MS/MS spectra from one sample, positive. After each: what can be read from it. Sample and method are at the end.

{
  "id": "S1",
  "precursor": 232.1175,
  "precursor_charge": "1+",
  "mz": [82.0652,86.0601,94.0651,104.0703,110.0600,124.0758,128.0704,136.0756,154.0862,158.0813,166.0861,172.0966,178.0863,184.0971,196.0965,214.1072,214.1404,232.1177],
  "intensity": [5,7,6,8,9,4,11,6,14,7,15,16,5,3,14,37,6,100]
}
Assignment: Composition C10H18NO5+; not identified further. RT = 0.4 min.
Peaks: 82.0652 C5H8N+; 86.0601 C4H8NO+; 94.0651 C6H8N+; 104.0703 C4H10NO2+; 110.0600 C6H8NO+; 124.0758 C7H10NO+; 128.0704 C6H10NO2+; 136.0756 C8H10NO+ (C2H8O4 lost); 154.0862 C8H12NO2+ (C2H6O3 lost); 158.0813 C7H12NO3+ (C3H6O2 lost); 166.0861 C9H12NO2+ (CH6O3 lost); 172.0966 C8H14NO3+ (C2H4O2 lost); 178.0863 C10H12NO2+ (3 H2O lost); 184.0971 C9H14NO3+ (CH4O2 lost); 196.0965 C10H14NO3+ (2 H2O lost); 214.1072 C10H16NO4+ (H2O lost); 232.1177 precursor

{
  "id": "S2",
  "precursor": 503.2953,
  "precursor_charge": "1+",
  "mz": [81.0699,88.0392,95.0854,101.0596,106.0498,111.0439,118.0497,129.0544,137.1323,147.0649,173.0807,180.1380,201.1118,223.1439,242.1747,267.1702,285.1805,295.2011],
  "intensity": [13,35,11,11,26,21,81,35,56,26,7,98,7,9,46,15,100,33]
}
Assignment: Likely formula C24H42N2O9 ([M+H]+, ion C24H43N2O9+). RT = 4.2 min.
Peaks: 81.0699 C6H9+; 88.0392 C3H6NO2+; 95.0854 C7H11+; 101.0596 C5H9O2+; 106.0498 C3H8NO3+; 111.0439 C6H7O2+; 118.0497 C4H8NO3+; 129.0544 C6H9O3+; 137.1323 C10H17+; 147.0649 C6H11O4+; 173.0807 C8H13O4+; 180.1380 C11H18NO+; 201.1118 C10H17O4+; 223.1439 C12H19N2O2+; 242.1747 C13H24NO3+; 267.1702 C14H23N2O3+; 285.1805 C14H25N2O4+; 295.2011 C16H27N2O3+

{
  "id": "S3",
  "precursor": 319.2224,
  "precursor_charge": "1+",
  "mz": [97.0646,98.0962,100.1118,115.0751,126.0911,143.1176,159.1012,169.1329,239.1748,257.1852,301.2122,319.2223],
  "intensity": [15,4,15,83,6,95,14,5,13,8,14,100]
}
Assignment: Likely formula C15H30N2O5 ([M+H]+, ion C15H31N2O5+). RT = 2.6 min.
Peaks: 97.0646 C6H9O+; 98.0962 C6H12N+; 100.1118 C6H14N+; 115.0751 C6H11O2+; 126.0911 C7H12NO+; 143.1176 C7H15N2O+; 159.1012 C8H15O3+; 169.1329 C9H17N2O+; 239.1748 C13H23N2O2+ (C2H8O3 lost); 257.1852 C13H25N2O3+ (C2H6O2 lost); 301.2122 C15H29N2O4+ (H2O lost); 319.2223 precursor

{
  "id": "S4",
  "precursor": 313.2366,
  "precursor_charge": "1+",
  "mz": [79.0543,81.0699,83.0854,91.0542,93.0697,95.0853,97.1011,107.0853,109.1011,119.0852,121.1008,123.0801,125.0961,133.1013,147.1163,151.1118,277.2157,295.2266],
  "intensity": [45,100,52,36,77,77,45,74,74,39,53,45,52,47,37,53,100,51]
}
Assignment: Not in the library, but it fragments like FA 18:2;O offset by +15.9949 = +O. Ion C18H33O4+, neutral C18H32O4. Treat the relationship as a lead only. RT = 4.2 min.
Peaks: 79.0543 C6H7+; 81.0699 C6H9+; 83.0854 C6H11+; 91.0542 C7H7+; 93.0697 C7H9+; 95.0853 C7H11+; 97.1011 C7H13+; 107.0853 C8H11+; 109.1011 C8H13+; 119.0852 C9H11+; 121.1008 C9H13+; 123.0801 C8H11O+; 133.1013 C10H13+; 147.1163 C11H15+; 151.1118 C10H15O+; 277.2157 C18H29O2+ (2 H2O lost); 295.2266 C18H31O3+ (H2O lost)

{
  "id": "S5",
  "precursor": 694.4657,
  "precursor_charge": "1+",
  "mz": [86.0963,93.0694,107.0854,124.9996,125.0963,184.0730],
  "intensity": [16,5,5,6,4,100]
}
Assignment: Composition C35H69NO10P+; not identified further. RT = 6.9 min.
Peaks: 86.0963 C5H12N+; 93.0694 C7H9+; 107.0854 C8H11+; 124.9996 C2H6O4P+; 184.0730 C5H15NO4P+

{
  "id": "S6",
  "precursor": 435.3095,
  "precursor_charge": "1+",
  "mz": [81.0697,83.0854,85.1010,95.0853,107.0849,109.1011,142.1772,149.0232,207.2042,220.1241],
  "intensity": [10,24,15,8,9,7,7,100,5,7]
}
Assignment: Best ion formula, uncertain: C26H43O5+. Another ion of the same compound would help confirm this. RT = 7.4 min.
Peaks: 81.0697 C6H9+; 83.0854 C6H11+; 85.1010 C6H13+; 95.0853 C7H11+; 107.0849 C8H11+; 109.1011 C8H13+; 149.0232 C8H5O3+

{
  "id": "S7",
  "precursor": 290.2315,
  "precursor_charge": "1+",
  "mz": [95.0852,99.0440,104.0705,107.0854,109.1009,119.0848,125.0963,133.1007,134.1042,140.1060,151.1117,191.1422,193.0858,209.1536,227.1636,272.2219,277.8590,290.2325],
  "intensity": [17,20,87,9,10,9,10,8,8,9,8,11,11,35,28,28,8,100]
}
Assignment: Best ion formula, uncertain: C15H32NO4+. RT = 3.0 min.
Peaks: 95.0852 C7H11+; 99.0440 C5H7O2+; 104.0705 C4H10NO2+; 107.0854 C8H11+; 109.1009 C8H13+; 119.0848 C9H11+; 133.1007 C10H13+; 140.1060 C8H14NO+; 151.1117 C10H15O+; 191.1422 C13H19O+ (C2H13NO3 lost); 209.1536 C13H21O2+ (C2H11NO2 lost); 227.1636 C13H23O3+ (C2H9NO lost); 272.2219 C15H30NO3+ (H2O lost); 290.2325 precursor

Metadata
Organism listed for the study: Homo sapiens
Instrument: Q Exactive
Setting: house
Extract: ethanol
Material: surface swab
Study: Homechem LCMS data
